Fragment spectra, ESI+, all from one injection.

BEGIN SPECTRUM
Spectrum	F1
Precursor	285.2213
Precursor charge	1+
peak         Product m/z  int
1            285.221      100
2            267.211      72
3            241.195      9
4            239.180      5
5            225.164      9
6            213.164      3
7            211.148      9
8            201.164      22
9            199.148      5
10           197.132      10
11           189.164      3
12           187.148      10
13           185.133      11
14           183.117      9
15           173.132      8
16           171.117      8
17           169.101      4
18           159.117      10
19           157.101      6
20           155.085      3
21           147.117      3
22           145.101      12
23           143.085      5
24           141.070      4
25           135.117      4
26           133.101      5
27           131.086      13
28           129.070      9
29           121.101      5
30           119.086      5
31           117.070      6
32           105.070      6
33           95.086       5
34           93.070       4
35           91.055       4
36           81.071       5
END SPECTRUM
Composition C20H29O+; not identified further. Class: Fatty Acyls. Confidence 1.00. Eluted at 7.8 min.
Peaks: 81.071 C6H9+ | 91.055 C7H7+ | 93.070 C7H9+ | 95.086 C7H11+ | 105.070 C8H9+ | 117.070 C9H9+ | 119.086 C9H11+ | 121.101 C9H13+ | 129.070 C10H9+ | 131.086 C10H11+ | 133.101 C10H13+ | 135.117 C10H15+ | 141.070 C11H9+ | 143.085 C11H11+ | 145.101 C11H13+ | 147.117 C11H15+ | 155.085 C12H11+ | 157.101 C12H13+ | 159.117 C12H15+ | 169.101 C13H13+ | 171.117 C13H15+ | 173.132 C13H17+ | 183.117 C14H15+ | 185.133 C14H17+ | 187.148 C14H19+ | 189.164 C14H21+ | 197.132 C15H17+ | 199.148 C15H19+ | 201.164 C15H21+ | 211.148 C16H19+ | 213.164 C16H21+ | 225.164 C17H21+ | 239.180 C18H23+ | 241.195 C18H25+ | 267.211 C20H27+ | 285.221 precursor

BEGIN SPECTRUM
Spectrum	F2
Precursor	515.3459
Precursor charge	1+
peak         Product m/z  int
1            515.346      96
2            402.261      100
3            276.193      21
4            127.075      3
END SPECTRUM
Composition C28H48N2NaO5+; not identified further. Another ion of the same compound would help confirm this. Confidence 0.95. Eluted at 7.4 min.
Peaks: 276.193 C15H27NNaO2+ | 402.261 C22H37NNaO4+ | 515.346 precursor

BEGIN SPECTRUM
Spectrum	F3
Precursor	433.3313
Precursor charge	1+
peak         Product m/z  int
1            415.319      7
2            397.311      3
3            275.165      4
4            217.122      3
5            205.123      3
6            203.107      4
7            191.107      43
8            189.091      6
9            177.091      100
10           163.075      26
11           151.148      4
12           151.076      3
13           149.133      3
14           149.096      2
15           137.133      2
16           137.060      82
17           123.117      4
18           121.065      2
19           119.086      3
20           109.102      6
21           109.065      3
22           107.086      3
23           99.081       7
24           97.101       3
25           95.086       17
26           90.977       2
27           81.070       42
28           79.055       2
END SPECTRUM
Composition C27H45O4+; not identified further. Confidence 1.00. Eluted at 8.1 min.
Peaks: 81.070 C6H9+ | 95.086 C7H11+ | 99.081 C6H11O+ | 109.102 C8H13+ | 123.117 C9H15+ | 137.060 C8H9O2+ | 163.075 C10H11O2+ | 177.091 C11H13O2+ | 189.091 C12H13O2+ | 191.107 C12H15O2+ | 275.165 C17H23O3+

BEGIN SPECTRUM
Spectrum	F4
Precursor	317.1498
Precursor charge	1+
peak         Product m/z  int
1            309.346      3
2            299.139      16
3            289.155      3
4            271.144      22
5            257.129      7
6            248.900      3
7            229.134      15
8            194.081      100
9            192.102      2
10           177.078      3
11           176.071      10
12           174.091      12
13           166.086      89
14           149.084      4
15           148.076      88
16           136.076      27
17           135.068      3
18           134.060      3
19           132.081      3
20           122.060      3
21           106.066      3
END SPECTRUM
C17H21N2O4+; most likely C17H20N2O4 as [M+H]+. No structure assigned. Confidence 0.85. Eluted at 3.8 min.
Peaks: 136.076 C8H10NO+ | 148.076 C9H10NO+ | 166.086 C9H12NO2+ | 174.091 C11H12NO+ | 176.071 C10H10NO2+ | 194.081 C10H12NO3+ | 229.134 C14H17N2O+ | 257.129 C15H17N2O2+ | 271.144 C16H19N2O2+ | 299.139 C17H19N2O3+
Chance of each structure for C17H20N2O4 [M+H]+: Cc1c(C=O)[nH]c(Cc2[nH]c(C=O)c(C)c2CCC(=O)O)c1C (in silico): 0.13 | Cc1c(C=O)[nH]c(Cc2[nH]c(C=O)c(CCC(=O)O)c2C)c1C (in silico): 0.03 | not listed: 0.84

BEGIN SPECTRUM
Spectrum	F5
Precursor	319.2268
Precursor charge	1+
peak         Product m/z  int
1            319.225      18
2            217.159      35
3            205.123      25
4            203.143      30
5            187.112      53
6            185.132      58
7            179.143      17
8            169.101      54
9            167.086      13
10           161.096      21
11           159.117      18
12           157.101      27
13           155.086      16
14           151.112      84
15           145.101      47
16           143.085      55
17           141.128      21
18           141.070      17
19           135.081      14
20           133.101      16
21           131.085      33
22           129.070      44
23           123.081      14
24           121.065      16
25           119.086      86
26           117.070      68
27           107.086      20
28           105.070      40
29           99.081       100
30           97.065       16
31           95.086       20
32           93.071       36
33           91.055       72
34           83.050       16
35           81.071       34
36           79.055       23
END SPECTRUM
Composition C20H31O3+; not identified further. Confidence 1.00. Eluted at 6.5 min.
Peaks: 79.055 C6H7+ | 81.071 C6H9+ | 83.050 C5H7O+ | 91.055 C7H7+ | 93.071 C7H9+ | 95.086 C7H11+ | 97.065 C6H9O+ | 99.081 C6H11O+ | 105.070 C8H9+ | 107.086 C8H11+ | 117.070 C9H9+ | 119.086 C9H11+ | 121.065 C8H9O+ | 123.081 C8H11O+ | 129.070 C10H9+ | 131.085 C10H11+ | 133.101 C10H13+ | 135.081 C9H11O+ | 141.070 C11H9+ | 141.128 C9H17O+ | 143.085 C11H11+ | 145.101 C11H13+ | 151.112 C10H15O+ | 155.086 C12H11+ | 157.101 C12H13+ | 159.117 C12H15+ | 161.096 C11H13O+ | 167.086 C13H11+ | 169.101 C13H13+ | 179.143 C12H19O+ | 185.132 C14H17+ | 187.112 C13H15O+ | 203.143 C14H19O+ | 205.123 C13H17O2+ | 217.159 C15H21O+ | 319.225 precursor

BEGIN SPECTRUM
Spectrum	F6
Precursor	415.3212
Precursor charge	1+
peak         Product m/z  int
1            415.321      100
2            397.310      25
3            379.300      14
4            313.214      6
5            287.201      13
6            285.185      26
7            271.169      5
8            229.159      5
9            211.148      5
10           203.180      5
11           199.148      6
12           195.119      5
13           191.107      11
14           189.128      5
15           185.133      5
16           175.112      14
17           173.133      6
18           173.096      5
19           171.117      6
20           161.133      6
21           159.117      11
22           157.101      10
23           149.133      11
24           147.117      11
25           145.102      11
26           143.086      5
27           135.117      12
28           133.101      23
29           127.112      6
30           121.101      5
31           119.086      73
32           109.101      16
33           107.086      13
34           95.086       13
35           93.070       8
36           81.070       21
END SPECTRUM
Composition C27H43O3+; not identified further. Confidence 1.00. Eluted at 6.8 min.
Peaks: 81.070 C6H9+ | 93.070 C7H9+ | 95.086 C7H11+ | 107.086 C8H11+ | 109.101 C8H13+ | 119.086 C9H11+ | 121.101 C9H13+ | 127.112 C8H15O+ | 133.101 C10H13+ | 135.117 C10H15+ | 143.086 C11H11+ | 145.102 C11H13+ | 147.117 C11H15+ | 149.133 C11H17+ | 157.101 C12H13+ | 159.117 C12H15+ | 161.133 C12H17+ | 171.117 C13H15+ | 173.096 C12H13O+ | 173.133 C13H17+ | 175.112 C12H15O+ | 185.133 C14H17+ | 189.128 C13H17O+ | 191.107 C12H15O2+ | 199.148 C15H19+ | 203.180 C15H23+ | 211.148 C16H19+ | 229.159 C16H21O+ | 271.169 C18H23O2+ | 285.185 C19H25O2+ | 287.201 C19H27O2+ | 379.300 C27H39O+ | 397.310 C27H41O2+ | 415.321 precursor
Chance of each structure for C27H42O3 [M+H]+: 3beta-hydroxycholest-5-en-7-one-26-al, CC(C=O)CCCC(C)C1CCC2C3C(=O)C=C4CC(O)CCC4(C)C3CCC12C: 0.18 | not listed: 0.82

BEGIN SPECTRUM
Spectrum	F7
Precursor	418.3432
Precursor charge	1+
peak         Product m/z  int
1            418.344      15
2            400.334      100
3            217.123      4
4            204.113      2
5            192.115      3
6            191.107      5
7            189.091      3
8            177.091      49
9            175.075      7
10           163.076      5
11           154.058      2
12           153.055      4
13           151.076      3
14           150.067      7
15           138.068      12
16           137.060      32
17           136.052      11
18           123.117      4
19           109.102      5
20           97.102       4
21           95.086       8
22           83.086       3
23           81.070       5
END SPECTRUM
Ion C25H44N3O2+; neutral C25H43N3O2, RDBE 6; structure open. Eluted at 13.3 min.
Peaks: 81.070 C6H9+ | 95.086 C7H11+ | 97.102 C7H13+ | 109.102 C8H13+ | 137.060 C8H9O2+ | 138.068 C8H10O2+• | 150.067 C7H8N3O+ | 163.076 C10H11O2+ | 175.075 C11H11O2+ | 177.091 C11H13O2+ | 191.107 C12H15O2+ | 217.123 C14H17O2+ | 400.334 C25H42N3O+ | 418.344 precursor

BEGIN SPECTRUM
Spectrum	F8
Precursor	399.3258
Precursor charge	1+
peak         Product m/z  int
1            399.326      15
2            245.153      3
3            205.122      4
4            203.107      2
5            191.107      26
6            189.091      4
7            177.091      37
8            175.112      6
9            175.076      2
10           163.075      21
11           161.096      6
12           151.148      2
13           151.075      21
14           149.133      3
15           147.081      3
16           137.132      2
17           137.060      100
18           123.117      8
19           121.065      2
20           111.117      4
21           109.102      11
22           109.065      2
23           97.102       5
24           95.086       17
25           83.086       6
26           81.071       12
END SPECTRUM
Composition C27H43O2+; not identified further. Confidence 0.99. Eluted at 7.6 min.
Peaks: 81.071 C6H9+ | 83.086 C6H11+ | 95.086 C7H11+ | 97.102 C7H13+ | 109.102 C8H13+ | 123.117 C9H15+ | 137.060 C8H9O2+ | 151.075 C9H11O2+ | 161.096 C11H13O+ | 163.075 C10H11O2+ | 175.112 C12H15O+ | 177.091 C11H13O2+ | 191.107 C12H15O2+ | 399.326 precursor

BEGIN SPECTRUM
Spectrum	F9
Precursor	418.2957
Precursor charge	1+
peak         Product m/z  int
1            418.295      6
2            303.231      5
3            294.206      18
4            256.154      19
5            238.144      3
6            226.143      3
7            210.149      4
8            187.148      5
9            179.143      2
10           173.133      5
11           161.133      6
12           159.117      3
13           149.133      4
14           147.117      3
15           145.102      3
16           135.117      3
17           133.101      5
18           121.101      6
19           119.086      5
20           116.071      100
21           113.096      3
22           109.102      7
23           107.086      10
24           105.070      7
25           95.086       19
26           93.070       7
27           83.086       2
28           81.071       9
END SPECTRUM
Composition C25H40NO4+; not identified further. Confidence 0.99. Eluted at 6.8 min.
Peaks: 81.071 C6H9+ | 93.070 C7H9+ | 95.086 C7H11+ | 105.070 C8H9+ | 107.086 C8H11+ | 109.102 C8H13+ | 116.071 C5H10NO2+ | 119.086 C9H11+ | 121.101 C9H13+ | 133.101 C10H13+ | 149.133 C11H17+ | 161.133 C12H17+ | 173.133 C13H17+ | 187.148 C14H19+ | 210.149 C12H20NO2+ | 256.154 C13H22NO4+ | 294.206 C17H28NO3+ | 418.295 precursor

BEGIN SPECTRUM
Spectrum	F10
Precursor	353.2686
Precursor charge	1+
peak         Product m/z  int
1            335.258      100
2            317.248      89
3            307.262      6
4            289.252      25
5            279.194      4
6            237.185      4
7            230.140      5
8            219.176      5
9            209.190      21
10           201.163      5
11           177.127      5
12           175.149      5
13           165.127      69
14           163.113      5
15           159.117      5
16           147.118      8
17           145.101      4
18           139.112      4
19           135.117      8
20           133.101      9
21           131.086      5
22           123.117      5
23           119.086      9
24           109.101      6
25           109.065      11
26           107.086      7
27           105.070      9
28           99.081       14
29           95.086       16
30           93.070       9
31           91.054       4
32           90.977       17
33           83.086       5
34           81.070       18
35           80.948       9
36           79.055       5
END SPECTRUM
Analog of FA 18:2;O; mass difference +56.0262, +C3H4O. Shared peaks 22, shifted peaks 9. Likely C21H36O4, observed as [M+H]+. The link is tentative. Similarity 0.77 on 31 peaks. Eluted at 6.7 min.
Peaks: 79.055 C6H7+ | 81.070 C6H9+ | 83.086 C6H11+ | 93.070 C7H9+ | 95.086 C7H11+ | 99.081 C6H11O+ | 105.070 C8H9+ | 107.086 C8H11+ | 109.101 C8H13+ | 119.086 C9H11+ | 123.117 C9H15+ | 131.086 C10H11+ | 133.101 C10H13+ | 135.117 C10H15+ | 139.112 C9H15O+ | 145.101 C11H13+ | 147.118 C11H15+ | 159.117 C12H15+ | 163.113 C11H15O+ | 165.127 C11H17O+ | 175.149 C13H19+ | 219.176 C15H23O+ | 317.248 C21H33O2+ | 335.258 C21H35O3+

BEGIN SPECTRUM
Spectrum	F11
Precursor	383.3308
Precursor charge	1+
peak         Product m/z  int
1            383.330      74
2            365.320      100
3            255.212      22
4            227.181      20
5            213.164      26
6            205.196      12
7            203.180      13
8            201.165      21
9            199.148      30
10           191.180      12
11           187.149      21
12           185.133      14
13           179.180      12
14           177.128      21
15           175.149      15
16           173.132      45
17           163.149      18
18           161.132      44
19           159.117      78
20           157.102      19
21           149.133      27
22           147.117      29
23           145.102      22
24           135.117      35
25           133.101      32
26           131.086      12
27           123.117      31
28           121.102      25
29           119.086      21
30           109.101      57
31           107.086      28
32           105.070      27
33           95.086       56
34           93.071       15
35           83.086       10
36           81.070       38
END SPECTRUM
Composition C27H43O+; not identified further. Confidence 1.00. Eluted at 9.0 min.
Peaks: 81.070 C6H9+ | 83.086 C6H11+ | 93.071 C7H9+ | 95.086 C7H11+ | 105.070 C8H9+ | 107.086 C8H11+ | 109.101 C8H13+ | 119.086 C9H11+ | 121.102 C9H13+ | 123.117 C9H15+ | 131.086 C10H11+ | 133.101 C10H13+ | 135.117 C10H15+ | 145.102 C11H13+ | 147.117 C11H15+ | 149.133 C11H17+ | 157.102 C12H13+ | 159.117 C12H15+ | 161.132 C12H17+ | 163.149 C12H19+ | 173.132 C13H17+ | 175.149 C13H19+ | 177.128 C12H17O+ | 179.180 C13H23+ | 185.133 C14H17+ | 187.149 C14H19+ | 191.180 C14H23+ | 199.148 C15H19+ | 201.165 C15H21+ | 203.180 C15H23+ | 205.196 C15H25+ | 213.164 C16H21+ | 227.181 C17H23+ | 255.212 C19H27+ | 365.320 C27H41+ | 383.330 precursor

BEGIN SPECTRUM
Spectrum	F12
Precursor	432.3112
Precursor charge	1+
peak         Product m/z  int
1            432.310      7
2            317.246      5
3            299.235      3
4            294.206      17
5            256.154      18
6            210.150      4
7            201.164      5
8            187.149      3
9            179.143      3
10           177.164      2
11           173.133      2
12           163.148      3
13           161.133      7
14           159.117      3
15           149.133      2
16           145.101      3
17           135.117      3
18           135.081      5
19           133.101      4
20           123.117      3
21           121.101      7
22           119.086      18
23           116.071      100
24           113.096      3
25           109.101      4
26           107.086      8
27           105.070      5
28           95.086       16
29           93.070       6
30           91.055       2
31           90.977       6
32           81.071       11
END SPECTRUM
Composition C26H42NO4+; not identified further. Confidence 0.99. Eluted at 7.4 min.
Peaks: 81.071 C6H9+ | 93.070 C7H9+ | 95.086 C7H11+ | 105.070 C8H9+ | 107.086 C8H11+ | 109.101 C8H13+ | 116.071 C5H10NO2+ | 119.086 C9H11+ | 121.101 C9H13+ | 135.081 C9H11O+ | 161.133 C12H17+ | 201.164 C15H21+ | 256.154 C13H22NO4+ | 294.206 C17H28NO3+ | 432.310 precursor

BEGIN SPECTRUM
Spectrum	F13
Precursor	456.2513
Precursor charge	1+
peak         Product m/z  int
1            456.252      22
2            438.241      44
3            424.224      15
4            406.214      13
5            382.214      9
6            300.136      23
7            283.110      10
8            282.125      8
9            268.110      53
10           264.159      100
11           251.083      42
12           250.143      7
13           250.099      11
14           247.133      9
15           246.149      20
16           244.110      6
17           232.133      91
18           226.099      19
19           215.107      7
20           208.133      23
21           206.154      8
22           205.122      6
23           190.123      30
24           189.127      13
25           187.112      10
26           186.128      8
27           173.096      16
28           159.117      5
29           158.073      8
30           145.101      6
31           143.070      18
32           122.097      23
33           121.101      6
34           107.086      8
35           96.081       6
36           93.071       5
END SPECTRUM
Best formula C23H38NO6P as [M+H]+; not identified further. Eluted at 6.7 min.
Peaks: 93.071 C7H9+ | 96.081 C6H10N+ | 107.086 C8H11+ | 121.101 C9H13+ | 122.097 C8H12N+ | 143.070 C7H11O3+ | 145.101 C11H13+ | 159.117 C12H15+ | 173.096 C12H13O+ | 186.128 C13H16N+ | 187.112 C13H15O+ | 189.127 C13H17O+ | 190.123 C12H16NO+ | 205.122 C13H17O2+ | 206.154 C13H20NO+ | 208.133 C12H18NO2+ | 215.107 C14H15O2+ | 232.133 C14H18NO2+ | 244.110 C11H19NO3P+ | 246.149 C15H20NO2+ | 247.133 C15H19O3+ | 251.083 C13H16O3P+ | 264.159 C15H22NO3+ | 268.110 C13H19NO3P+ | 283.110 C14H20O4P+ | 300.136 C14H23NO4P+ | 382.214 C20H33NO4P+ | 406.214 C22H33NO4P+ | 438.241 C23H37NO5P+ | 456.252 precursor

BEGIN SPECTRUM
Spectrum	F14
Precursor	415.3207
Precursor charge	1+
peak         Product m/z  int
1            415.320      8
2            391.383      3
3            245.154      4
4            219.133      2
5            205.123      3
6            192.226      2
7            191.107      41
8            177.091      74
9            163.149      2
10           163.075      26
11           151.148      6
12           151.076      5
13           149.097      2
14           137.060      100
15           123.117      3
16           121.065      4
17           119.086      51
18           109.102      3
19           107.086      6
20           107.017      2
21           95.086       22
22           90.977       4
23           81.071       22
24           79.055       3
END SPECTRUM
Composition C27H43O3+; not identified further. Confidence 1.00. Eluted at 8.1 min.
Peaks: 81.071 C6H9+ | 95.086 C7H11+ | 107.086 C8H11+ | 119.086 C9H11+ | 137.060 C8H9O2+ | 151.076 C9H11O2+ | 151.148 C11H19+ | 163.075 C10H11O2+ | 177.091 C11H13O2+ | 191.107 C12H15O2+ | 415.320 precursor

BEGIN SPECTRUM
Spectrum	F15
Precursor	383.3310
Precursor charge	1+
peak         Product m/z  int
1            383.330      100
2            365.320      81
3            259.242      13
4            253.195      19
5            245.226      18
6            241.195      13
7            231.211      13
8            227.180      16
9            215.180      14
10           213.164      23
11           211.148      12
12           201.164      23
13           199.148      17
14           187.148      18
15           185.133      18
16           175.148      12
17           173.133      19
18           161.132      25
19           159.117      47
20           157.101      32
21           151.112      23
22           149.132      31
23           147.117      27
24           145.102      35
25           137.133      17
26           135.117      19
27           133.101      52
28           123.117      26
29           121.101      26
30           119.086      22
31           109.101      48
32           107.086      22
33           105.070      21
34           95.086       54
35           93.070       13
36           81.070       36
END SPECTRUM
Composition C27H43O+; not identified further. Confidence 1.00. Eluted at 8.1 min.
Peaks: 81.070 C6H9+ | 93.070 C7H9+ | 95.086 C7H11+ | 105.070 C8H9+ | 107.086 C8H11+ | 109.101 C8H13+ | 119.086 C9H11+ | 121.101 C9H13+ | 123.117 C9H15+ | 133.101 C10H13+ | 135.117 C10H15+ | 137.133 C10H17+ | 145.102 C11H13+ | 147.117 C11H15+ | 149.132 C11H17+ | 151.112 C10H15O+ | 157.101 C12H13+ | 159.117 C12H15+ | 161.132 C12H17+ | 173.133 C13H17+ | 175.148 C13H19+ | 185.133 C14H17+ | 187.148 C14H19+ | 199.148 C15H19+ | 201.164 C15H21+ | 211.148 C16H19+ | 213.164 C16H21+ | 215.180 C16H23+ | 227.180 C17H23+ | 231.211 C17H27+ | 241.195 C18H25+ | 245.226 C18H29+ | 253.195 C19H25+ | 259.242 C19H31+ | 365.320 C27H41+ | 383.330 precursor

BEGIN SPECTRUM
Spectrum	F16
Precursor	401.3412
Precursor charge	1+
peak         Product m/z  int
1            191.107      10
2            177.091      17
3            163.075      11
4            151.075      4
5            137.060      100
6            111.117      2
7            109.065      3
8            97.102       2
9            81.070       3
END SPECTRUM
Composition C27H45O2+; not identified further. Confidence 0.99. Eluted at 9.3 min.
Peaks: 137.060 C8H9O2+ | 151.075 C9H11O2+ | 163.075 C10H11O2+ | 177.091 C11H13O2+ | 191.107 C12H15O2+
Chance of each structure for C27H44O2 [M+H]+: CC(=CCCC1(C)CCc2cc(O)cc(C)c2O1)CCCC(C)CCCC(C)C: 0.30 | not listed: 0.70

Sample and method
Source: Stachytarpheta cayennensis
Mass spectrometer: Q Exactive
Method: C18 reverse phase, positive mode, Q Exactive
Extract: methanol-water (4:1)
Latitude and longitude as deposited: 21.64 N, 158.07 W
Material: plant
Data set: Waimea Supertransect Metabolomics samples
